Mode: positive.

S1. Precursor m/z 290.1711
[58.066, 1000] <C3H8N+>; [82.066, 53] <C5H8N+>; [83.061, 48] <C4H7N2+>; [84.045, 39]; [110.060, 115] <C6H8NO+ (loss of C6H16N2O4)>; [125.071, 733] <C6H9N2O+ (loss of C6H15NO4)>; [127.087, 51] <C6H11N2O+ (loss of C6H13NO4)>; [138.055, 45] <C7H8NO2+ (loss of C5H16N2O3)>; [151.087, 56] <C8H11N2O+ (loss of C4H13NO4)>; [152.070, 38]; [155.081, 113] <C7H11N2O2+ (loss of C5H13NO3)>; [169.097, 73] <C8H13N2O2+ (loss of C4H11NO3)>; [187.108, 29]; [197.092, 150] <C9H13N2O3+ (loss of C3H11NO2)>; [254.150, 48] <C12H20N3O3+ (loss of 2 H2O)>; [272.160, 35]
ID: Likely formula C12H23N3O5 ([M+H]+, ion C12H24N3O5+). (p = 0.91). Elutes at 53 s.

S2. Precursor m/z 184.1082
[81.045, 202] <C4H5N2+ (loss of C4H9NO2)>; [84.960, 70]; [95.061, 81] <C5H7N2+ (loss of C3H7NO2)>; [107.061, 346] <C6H7N2+ (loss of C2H7NO2)>; [124.087, 207] <C6H10N3+ (loss of C2H4O2)>; [125.071, 329] <C6H9N2O+ (loss of C2H5NO)>; [142.098, 83] <C6H12N3O+ (loss of C2H2O)>; [166.097, 1000] <C8H12N3O+ (loss of H2O)>; [184.108, 184] <precursor>
ID: Likely formula C8H13N3O2 ([M+H]+, ion C8H14N3O2+). (p = 0.99). Elutes at 52 s.
Structure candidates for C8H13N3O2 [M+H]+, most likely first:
N-[(2S)-1-hydroxy-3-(1H-imidazol-5-yl)propan-2-yl]acetamide, CC(=O)NC(CO)Cc1c[nH]cn1 (in silico) (0.21)
other (0.79)

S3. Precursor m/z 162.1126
[72.081, 18]; [84.081, 584] <C5H10N+ (loss of C2H6O3)>; [98.097, 17]; [126.091, 109] <C7H12NO+ (loss of 2 H2O)>; [144.102, 278] <C7H14NO2+ (loss of H2O)>; [162.112, 1000] <precursor>
ID: Ion formula C7H16NO3+; adduct and structure open. (p = 0.99). Elutes at 52 s.

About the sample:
Sample origin: Nostoc punctiforme PCC 73102
Mass spectrometer: Q Exactive HF
Study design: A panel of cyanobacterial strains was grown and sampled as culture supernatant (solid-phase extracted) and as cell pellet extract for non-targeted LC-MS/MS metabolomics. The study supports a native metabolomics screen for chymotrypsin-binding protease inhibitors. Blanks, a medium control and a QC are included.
Sample: method: C18 reverse phase, positive ESI, Q Exactive HF; extract: solid-phase extraction of supernatant; material: culture supernatant (SPE)
Data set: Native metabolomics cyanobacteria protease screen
